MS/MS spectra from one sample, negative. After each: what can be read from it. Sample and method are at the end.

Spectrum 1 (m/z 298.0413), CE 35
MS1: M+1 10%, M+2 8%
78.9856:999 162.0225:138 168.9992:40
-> C9H16NO6S2-; most likely C9H17NO6S2 as [M-H]-. No structure assigned. Class: Carboxylic acids and derivatives. Observed at 1.8 min.
Structure candidates for C9H17NO6S2 [M-H]-, most likely first: CC(=O)NC(CSCCC(O)S(C)(=O)=O)C(=O)O (in silico), p=13%; something else, p=87%
Annotated peaks: 168.9992 = C4H9O3S2-; 162.0225 = C5H8NO3S-; 78.9856 = CH3O2S-

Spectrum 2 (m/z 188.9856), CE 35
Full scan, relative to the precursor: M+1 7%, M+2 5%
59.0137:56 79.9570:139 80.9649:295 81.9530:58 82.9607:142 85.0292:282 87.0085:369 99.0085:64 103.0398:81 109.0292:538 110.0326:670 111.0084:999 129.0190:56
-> C6H5O5S-; most likely C6H6O5S as [M-H]-. No structure assigned. Observed at 1.9 min.
Structure candidates for C6H6O5S [M-H]-, most likely first: Quinol sulfate, O=S(=O)(O)Oc1ccc(O)cc1, p=13%; Pyrocatechol sulfate, O=S(=O)(O)Oc1ccccc1O, p=9%; Dobesilic acid, O=S(=O)(O)c1cc(O)ccc1O, p=5%; something else, p=73%
Annotated peaks: 129.0190 = C5H5O4- (COS lost); 111.0084 = C5H3O3- (CH2O2S lost); 109.0292 = C6H5O2- (SO3 lost); 99.0085 = C4H3O3- (C2H2O2S lost); 87.0085 = C3H3O3-; 85.0292 = C4H5O2-; 80.9649 = HO3S-; 59.0137 = C2H3O2-

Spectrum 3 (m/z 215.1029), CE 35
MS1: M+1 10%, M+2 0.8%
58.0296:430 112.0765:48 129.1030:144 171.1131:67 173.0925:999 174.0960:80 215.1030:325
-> Best structure, with high confidence: 2,5-Bis(acetylamino)pentanoic acid, CC(=O)NCCCC(NC(C)=O)C(=O)O (C9H16N2O4, [M-H]-). Class: Carboxylic acids and derivatives. Observed at 1.9 min.
Structure candidates for C9H16N2O4 [M-H]-, most likely first: 2,5-Bis(acetylamino)pentanoic acid, CC(=O)NCCCC(NC(C)=O)C(=O)O, p=98%; something else, p=2%
Annotated peaks: 215.1030 = C9H15N2O4- (precursor); 173.0925 = C7H13N2O3- (C2H2O lost); 171.1131 = C8H15N2O2- (CO2 lost); 129.1030 = C6H13N2O- (C3H2O3 lost); 112.0765 = C6H10NO-; 58.0296 = C2H4NO-

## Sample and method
Instrument: Thermo Orbitrap Exploris 480
Run type: pooled QC
Sample metadata: material: Urine; sample source: Solvent Mixture
Study: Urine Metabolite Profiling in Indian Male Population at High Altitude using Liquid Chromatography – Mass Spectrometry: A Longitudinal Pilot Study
